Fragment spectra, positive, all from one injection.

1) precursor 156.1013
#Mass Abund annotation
44.021 9
55.055 8 C4H7+ (loss of C4H7NO2)
71.074 9
83.061 6
85.957 1
86.096 100 C5H12N+ (loss of C3H2O2)
112.049 2
128.107 44 C7H14NO+ (loss of CO)
156.101 4 C8H14NO2+ (precursor)
ID: Composition C8H14NO2+; not identified further. Retention 4.7 min.
Ranked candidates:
  N-acetyl-l-leucine, CC(=O)NC(CC(C)C)C(=O)O as [M+H-H2O]+, p=0.28
  N-Acetyl-allo-isoleucine, CCC(C)C(NC(C)=O)C(=O)O as [M+H-H2O]+, p=0.08
  2-methyl-4-(2-methylpropyl)-4H-1,3-oxazol-5-one, CC1=NC(CC(C)C)C(=O)O1 as [M+H]+, p=0.05
  4-[(2S)-butan-2-yl]-2-methyl-4H-1,3-oxazol-5-one, CCC(C)C1N=C(C)OC1=O as [M+H]+, p=0.05
  4-butyl-2-methyl-4H-1,3-oxazol-5-one, CCCCC1N=C(C)OC1=O as [M+H]+, p=0.04
  something else, p=0.50

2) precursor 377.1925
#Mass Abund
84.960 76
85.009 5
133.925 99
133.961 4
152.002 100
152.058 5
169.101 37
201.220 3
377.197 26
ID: Unassigned. Retention 4.4 min.

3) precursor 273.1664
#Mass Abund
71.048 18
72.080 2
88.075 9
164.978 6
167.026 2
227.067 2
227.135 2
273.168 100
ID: Not annotated. Retention 4.8 min.

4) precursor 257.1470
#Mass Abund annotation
58.960 36
69.033 12 C4H5O+ (loss of C6H17N2NaO3)
69.067 33
81.055 18
86.092 20
96.078 100 C4H11NNa+ (loss of C6H11NO4)
140.069 47 C5H11NNaO2+ (loss of C5H11NO2)
140.131 2
ID: Composition C10H22N2NaO4+; not identified further. Retention 5.9 min.
Ranked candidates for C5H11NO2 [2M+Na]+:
  Diethylcarbamic acid, CCN(CC)C(=O)O, p=0.07
  VALINE, CC(C)C(N)C(=O)O, p=0.03
  something else, p=0.90

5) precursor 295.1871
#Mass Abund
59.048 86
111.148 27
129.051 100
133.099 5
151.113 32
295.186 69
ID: Unknown. Retention 5.1 min.

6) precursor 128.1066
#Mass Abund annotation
42.046 34
42.071 2
43.018 18 C2H3O+ (loss of C5H11N)
44.049 12 C2H6N+ (loss of C5H8O)
55.934 7
56.050 10
56.943 33
56.971 2
70.065 100 C4H8N+ (loss of C3H6O)
71.074 99
71.106 2
72.937 7
ID: Composition C7H14NO+; not identified further. Retention 4.7 min.

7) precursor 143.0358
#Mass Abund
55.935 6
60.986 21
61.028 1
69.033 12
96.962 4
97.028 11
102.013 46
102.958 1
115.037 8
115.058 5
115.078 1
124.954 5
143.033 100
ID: No annotation. Retention 5.5 min.

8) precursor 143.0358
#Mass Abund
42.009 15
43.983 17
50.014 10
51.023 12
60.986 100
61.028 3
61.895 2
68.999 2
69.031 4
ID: No annotation. Retention 4.8 min.

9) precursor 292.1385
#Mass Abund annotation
41.038 4 C3H5+
45.034 2
69.033 100 C4H5O+
69.062 3
69.078 2
69.095 2
75.044 6 C3H7O2+
87.043 19 C4H7O2+
105.055 4
143.069 18 C7H11O3+ (loss of C5H11NO4)
155.070 8 C8H11O3+ (loss of C4H11NO4)
161.082 10
171.065 64 C8H11O4+ (loss of C4H11NO3)
171.102 2
171.130 1
173.079 1
233.037 7
257.103 5
ID: Likely formula C12H18O7 ([M+NH4]+, ion C12H22NO7+). Retention 4.6 min.

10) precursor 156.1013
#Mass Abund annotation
41.037 24
42.033 24 C2H4N+ (loss of C6H10O2)
42.051 4
42.061 1
43.017 28 C2H3O+ (loss of C6H11NO)
43.041 30
44.049 68 C2H6N+ (loss of C6H8O2)
55.054 94 C4H7+ (loss of C4H7NO2)
55.083 2
56.049 65 C3H6N+ (loss of C5H8O2)
56.072 2
56.084 2
70.065 28 C4H8N+ (loss of C4H6O2)
71.073 100
86.095 51 C5H12N+ (loss of C3H2O2)
92.944 3
ID: Composition C8H14NO2+; not identified further. Retention 4.7 min.
Ranked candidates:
  2-[acetyl(methyl)amino]-3-methylbutanoic acid, CC(=O)N(C)C(C(=O)O)C(C)C as [M+H-H2O]+, p=0.30
  3-methyl-2-methylidene-4-propan-2-yl-1,3-oxazolidin-5-one, C=C1OC(=O)C(C(C)C)N1C as [M+H]+, p=0.03
  something else, p=0.67

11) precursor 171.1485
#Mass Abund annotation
41.038 21 C3H5+ (loss of C6H14N2O)
46.065 100 C2H8N+ (loss of C7H11NO)
53.939 6
55.055 67 C4H7+ (loss of C5H12N2O)
72.043 24
83.086 12 C6H11+ (loss of C3H8N2O)
84.959 24
84.993 1
89.070 55 C3H9N2O+ (loss of C6H10)
89.109 1
101.115 15
123.068 5
156.094 22
171.147 8 C9H19N2O+ (precursor)
ID: Likely formula C9H18N2O ([M+H]+, ion C9H19N2O+). Retention 5.7 min.
Ranked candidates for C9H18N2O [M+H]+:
  3-Cyclohexyl-1,1-dimethylurea, CN(C)C(=O)NC1CCCCC1, p=0.22
  something else, p=0.78

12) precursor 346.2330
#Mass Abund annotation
74.060 5 C3H8NO+
86.096 3
120.065 11 C4H10NO3+
121.068 1
138.093 2
144.100 3
157.134 11
162.112 100 C7H16NO3+ (loss of C9H16N2O2)
162.161 2
162.194 1
172.094 2
185.128 6 C9H17N2O2+ (loss of C7H15NO3)
215.137 1
257.186 8 C13H25N2O3+ (loss of C3H7NO2)
275.195 5 C13H27N2O4+ (loss of C3H5NO)
286.173 2
328.223 58 C16H30N3O4+ (loss of H2O)
346.233 2 C16H32N3O5+ (precursor)
ID: Likely formula C16H31N3O5 ([M+H]+, ion C16H32N3O5+). Retention 4.4 min.

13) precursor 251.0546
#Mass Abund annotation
55.018 7 C3H3O+ (loss of C9H8O5)
59.049 2
83.085 1
115.053 6 C9H7+ (loss of C3H4O6)
120.091 3
120.952 5
121.063 5
127.039 5 C6H7O3+ (loss of C6H4O3)
131.081 2
153.015 2
163.040 4
173.132 5
177.054 24 C10H9O3+ (loss of C2H2O3)
187.146 4
192.042 12 C10H8O4+•
205.049 49 C11H9O4+ (loss of CH2O2)
205.091 1
251.054 100 C12H11O6+ (precursor)
ID: Composition C12H11O6+; not identified further. Retention 5.0 min.

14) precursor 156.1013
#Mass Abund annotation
43.017 42
55.054 42 C4H7+ (loss of C4H7NO2)
56.048 13
70.065 47 C4H8N+ (loss of C4H6O2)
70.091 1
71.073 100
86.095 3
ID: Composition C8H14NO2+; not identified further. Retention 4.7 min.
Ranked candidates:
  2-[acetyl(methyl)amino]-3-methylbutanoic acid, CC(=O)N(C)C(C(=O)O)C(C)C as [M+H-H2O]+, p=0.30
  3-methyl-2-methylidene-4-propan-2-yl-1,3-oxazolidin-5-one, C=C1OC(=O)C(C(C)C)N1C as [M+H]+, p=0.03
  something else, p=0.67

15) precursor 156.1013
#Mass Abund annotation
43.039 3
55.054 100 C4H7+ (loss of C4H7NO2)
56.049 70 C3H6N+ (loss of C5H8O2)
56.084 2
58.066 17 C3H8N+ (loss of C5H6O2)
71.060 8
71.072 40
86.097 53
ID: Composition C8H14NO2+; not identified further. Retention 4.8 min.
Ranked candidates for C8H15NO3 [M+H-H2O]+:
  2-[acetyl(methyl)amino]-3-methylbutanoic acid, CC(=O)N(C)C(C(=O)O)C(C)C, p=0.19
  something else, p=0.81

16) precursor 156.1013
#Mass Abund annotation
55.053 14
69.034 11 C4H5O+ (loss of C4H9NO)
86.097 100 C5H12N+ (loss of C3H2O2)
87.100 13
96.044 5 C5H6NO+ (loss of C3H8O)
110.071 6
115.993 8
128.107 74 C7H14NO+ (loss of CO)
128.146 1
ID: Composition C8H14NO2+; not identified further. Retention 4.8 min.
Ranked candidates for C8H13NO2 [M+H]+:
  4-butyl-2-methyl-4H-1,3-oxazol-5-one, CCCCC1N=C(C)OC1=O, p=0.06
  2-methyl-4-(2-methylpropyl)-4H-1,3-oxazol-5-one, CC1=NC(CC(C)C)C(=O)O1, p=0.04
  something else, p=0.90

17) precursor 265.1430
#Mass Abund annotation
97.064 27 C6H9O+ (loss of C9H12O3)
119.084 11
123.080 36 C8H11O+ (loss of C7H10O3)
130.079 14
135.081 15
151.086 12
168.092 13 C13H12+•
169.101 10 C13H13+ (loss of C2H8O4)
172.184 20
175.113 46
185.095 17 C13H13O+ (loss of C2H8O3)
186.104 44 C13H14O+•
187.112 14 C13H15O+ (loss of C2H6O3)
196.087 68 C14H12O+•
203.106 20 C13H15O2+ (loss of C2H6O2)
211.111 100 C15H15O+ (loss of 3 H2O)
229.122 18 C15H17O2+ (loss of 2 H2O)
247.130 22
ID: Composition C15H21O4+; not identified further. Retention 4.8 min.

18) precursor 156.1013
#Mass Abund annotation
44.049 20 C2H6N+ (loss of C6H8O2)
55.054 33 C4H7+ (loss of C4H7NO2)
56.942 4
71.072 6
86.096 100 C5H12N+ (loss of C3H2O2)
87.099 12
93.070 17 C7H9+ (loss of CH5NO2)
141.069 9
ID: Likely formula C8H13NO2 ([M+H]+, ion C8H14NO2+). Retention 4.8 min.

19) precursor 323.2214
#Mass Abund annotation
81.070 8 C6H9+
123.044 8 C7H7O2+
129.055 9 C6H9O3+ (loss of C13H22O)
141.054 9 C7H9O3+ (loss of C12H22O)
143.071 7 C7H11O3+ (loss of C12H20O)
145.101 18 C11H13+ (loss of C8H18O4)
159.116 21 C12H15+ (loss of C7H16O4)
161.132 11 C12H17+ (loss of C7H14O4)
163.148 17 C12H19+ (loss of C7H12O4)
173.132 9 C13H17+ (loss of C6H14O4)
175.148 11 C13H19+ (loss of C6H12O4)
201.163 10 C15H21+ (loss of C4H10O4)
203.179 32 C15H23+ (loss of C4H8O4)
227.179 17 C17H23+ (loss of C2H8O4)
251.179 25 C19H23+ (loss of H8O4)
269.190 17 C19H25O+ (loss of 3 H2O)
287.201 100 C19H27O2+ (loss of 2 H2O)
305.211 25 C19H29O3+ (loss of H2O)
ID: Composition C19H31O4+; not identified further. Retention 5.9 min.

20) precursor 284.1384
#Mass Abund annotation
70.064 4 C4H8N+
125.070 2 C6H9N2O+ (loss of C10H9NO)
130.065 100 C9H8N+ (loss of C7H10N2O2)
130.106 1
130.124 1
131.150 2
131.881 1
140.067 8
153.066 6 C7H9N2O2+ (loss of C9H9N)
155.081 11 C7H11N2O2+ (loss of C9H7N)
170.059 12 C11H8NO+ (loss of C5H10N2O)
182.034 5
226.063 4
236.027 1
266.027 2
284.136 8 C16H18N3O2+ (precursor)
ID: C16H17N3O2, [M+H]+: cyclo(L-Trp-L-Pro) or an isomer (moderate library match). c1ccc2c(CC3NC(=O)C4CCCN4C3=O)c[nH]c2c1. Retention 5.3 min.

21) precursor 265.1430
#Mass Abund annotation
41.038 100 C3H5+
43.017 48 C2H3O+
56.941 34
69.034 42 C4H5O+ (loss of C11H16O3)
79.053 55 C6H7+ (loss of C9H14O4)
91.054 58 C7H7+ (loss of C8H14O4)
105.069 56 C8H9+ (loss of C7H12O4)
108.094 33
119.085 35 C9H11+ (loss of C6H10O4)
122.060 41
123.079 35
152.062 46 C12H8+•
153.067 42
157.065 47
157.101 33 C12H13+ (loss of C3H8O4)
160.086 39
166.072 42
196.089 40
ID: Composition C15H21O4+; not identified further. Retention 4.8 min.

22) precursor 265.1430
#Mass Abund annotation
57.069 28 C4H9+
79.054 14 C6H7+ (loss of C9H14O4)
93.067 15
121.064 21 C8H9O+ (loss of C7H12O3)
131.085 41 C10H11+ (loss of C5H10O4)
144.080 28
147.118 23
151.074 18
152.103 24
159.071 22
159.116 36 C12H15+ (loss of C3H6O4)
161.093 17
173.096 26 C12H13O+ (loss of C3H8O3)
173.132 13 C13H17+ (loss of C2H4O4)
183.117 23 C14H15+ (loss of CH6O4)
193.102 33
211.111 100 C15H15O+ (loss of 3 H2O)
250.047 11
ID: Composition C15H21O4+; not identified further. Retention 4.8 min.
Ranked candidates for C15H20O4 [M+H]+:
  Illudin S, CC1=C2C(=CC(C)(CO)C2O)C(=O)C(C)(O)C12CC2, p=0.22
  Peruvin, C=C1C(=O)OC2CC(C)C3(O)CCC(=O)C3(C)CC12, p=0.12
  C=C1C(=O)OC2CC(C)(O)C3=CCC(C)(O)C3CC12, p=0.08
  something else, p=0.58

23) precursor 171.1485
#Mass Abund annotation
46.065 90 C2H8N+ (loss of C7H11NO)
55.054 8 C4H7+ (loss of C5H12N2O)
72.045 53 C3H6NO+ (loss of C6H13N)
72.075 3
72.086 2
83.085 13 C6H11+ (loss of C3H8N2O)
83.109 2
88.951 22
88.981 21
89.071 60 C3H9N2O+ (loss of C6H10)
95.968 10
99.944 6
167.062 5
171.149 100 C9H19N2O+ (precursor)
ID: [M+H]+ of C9H18N2O: 3-Cyclohexyl-1,1-dimethylurea, CN(C)C(=O)NC1CCCCC1, or an isomer much like it. Class: Organic carbonic acids and derivatives. Retention 5.7 min.
Ranked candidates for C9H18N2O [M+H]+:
  3-Cyclohexyl-1,1-dimethylurea, CN(C)C(=O)NC1CCCCC1, p=0.45
  something else, p=0.55

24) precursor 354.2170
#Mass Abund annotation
208.076 3
211.180 7 C12H23N2O+ (loss of C9H5NO)
223.123 11 C15H15N2+ (loss of C6H13NO2)
225.101 6 C14H13N2O+ (loss of C7H15NO)
231.893 1
239.178 3 C18H23+ (loss of C3H5N3O2)
250.123 3
251.117 18 C16H15N2O+ (loss of C5H13NO)
251.723 1
263.117 8
263.155 1
268.145 1
293.958 2
294.160 66 C18H20N3O+ (loss of C3H8O)
295.073 1
295.160 3
352.367 1
354.218 100 C21H28N3O2+ (precursor)
ID: Likely formula C21H27N3O2 ([M+H]+, ion C21H28N3O2+). Retention 5.6 min.
Ranked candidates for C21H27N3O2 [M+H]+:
  CC(C)OC(C)NC(=O)C1C=C2c3cccc4[nH]cc(c34)CC2N(C)C1 (in silico), p=0.21
  something else, p=0.79

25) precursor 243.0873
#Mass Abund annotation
69.068 3
103.055 2
107.088 8
145.077 12 C9H9N2+ (loss of C3H2N2O2)
157.077 3
172.087 78 C10H10N3+ (loss of C2HNO2)
172.156 2
197.078 1
198.067 74
198.125 1
198.142 2
199.067 4
199.099 5
226.059 6
243.087 100 C12H11N4O2+ (precursor)
ID: Neutral formula C12H10N4O2 ([M+H]+); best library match lumichrome, SMILES Cc1cc2nc3[nH]c(=O)[nH]c(=O)c3nc2cc1C. Retention 5.4 min.

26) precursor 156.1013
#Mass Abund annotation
43.017 30 C2H3O+ (loss of C6H11NO)
44.050 11 C2H6N+ (loss of C6H8O2)
55.054 100 C4H7+ (loss of C4H7NO2)
56.049 30 C3H6N+ (loss of C5H8O2)
56.962 3
68.934 4
70.065 22 C4H8N+ (loss of C4H6O2)
71.072 87
86.096 52 C5H12N+ (loss of C3H2O2)
ID: Composition C8H14NO2+; not identified further. Retention 4.7 min.
Ranked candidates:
  2-[acetyl(methyl)amino]-3-methylbutanoic acid, CC(=O)N(C)C(C(=O)O)C(C)C as [M+H-H2O]+, p=0.30
  3-methyl-2-methylidene-4-propan-2-yl-1,3-oxazolidin-5-one, C=C1OC(=O)C(C(C)C)N1C as [M+H]+, p=0.03
  something else, p=0.67

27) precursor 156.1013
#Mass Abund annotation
41.037 3
42.033 6 C2H4N+ (loss of C6H10O2)
42.046 1
43.017 28 C2H3O+ (loss of C6H11NO)
44.049 25 C2H6N+ (loss of C6H8O2)
45.052 2
46.065 5 C2H8N+ (loss of C6H6O2)
53.038 14 C4H5+ (loss of C4H9NO2)
55.054 100 C4H7+ (loss of C4H7NO2)
56.049 31 C3H6N+ (loss of C5H8O2)
70.065 56 C4H8N+ (loss of C4H6O2)
71.072 90
71.097 2
72.101 2
78.996 1
86.096 49 C5H12N+ (loss of C3H2O2)
ID: Composition C8H14NO2+; not identified further. Retention 4.6 min.
Ranked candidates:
  2-[acetyl(methyl)amino]-3-methylbutanoic acid, CC(=O)N(C)C(C(=O)O)C(C)C as [M+H-H2O]+, p=0.30
  3-methyl-2-methylidene-4-propan-2-yl-1,3-oxazolidin-5-one, C=C1OC(=O)C(C(C)C)N1C as [M+H]+, p=0.03
  something else, p=0.67

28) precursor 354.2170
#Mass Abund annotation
56.964 21
162.057 22
167.074 22
169.101 28 C13H13+ (loss of C8H15N3O2)
190.065 47 C14H8N+ (loss of C7H20N2O2)
191.072 35 C14H9N+•
192.081 21 C14H10N+ (loss of C7H18N2O2)
194.099 31
207.066 50
207.092 16
208.076 100 C14H10NO+ (loss of C7H18N2O)
209.106 22 C14H13N2+ (loss of C7H15NO2)
221.107 25 C15H13N2+ (loss of C6H15NO2)
222.111 38
222.152 14
223.122 12 C15H15N2+ (loss of C6H13NO2)
236.094 33 C15H12N2O+•
267.065 10
ID: Likely formula C21H27N3O2 ([M+H]+, ion C21H28N3O2+). Retention 5.6 min.
Ranked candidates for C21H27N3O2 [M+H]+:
  CCCN1CC(C(=O)NC(C)CO)C=C2c3cccc4[nH]cc(c34)CC21, p=0.14
  CCC(C)NC(=O)C1C=C2c3cccc4[nH]cc(c34)CC2N(CCO)C1, p=0.14
  methysergide, CCC(CO)NC(=O)C1C=C2c3cccc4c3c(cn4C)CC2N(C)C1, p=0.11
  something else, p=0.61

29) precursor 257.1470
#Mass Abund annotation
86.096 10 C5H12N+ (loss of C5H10NNaO4)
96.078 34 C4H11NNa+ (loss of C6H11NO4)
96.116 1
139.978 2
140.068 100 C5H11NNaO2+ (loss of C5H11NO2)
140.104 6 C6H15NNaO+ (loss of C4H7NO3)
140.165 2
141.116 4
ID: Composition C10H22N2NaO4+; not identified further. Retention 4.9 min.

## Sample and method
Sample origin: Aspergillus section Flavi
Acquired on: Agilent Quadrupole Time-of-Flight LC/MS
Study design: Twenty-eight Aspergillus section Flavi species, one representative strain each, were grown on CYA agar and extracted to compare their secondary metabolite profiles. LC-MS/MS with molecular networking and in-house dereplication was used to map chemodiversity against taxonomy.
Time: 7 days
Medium: Czapek yeast agar (CYA)
Material: agar culture plugs
Extract: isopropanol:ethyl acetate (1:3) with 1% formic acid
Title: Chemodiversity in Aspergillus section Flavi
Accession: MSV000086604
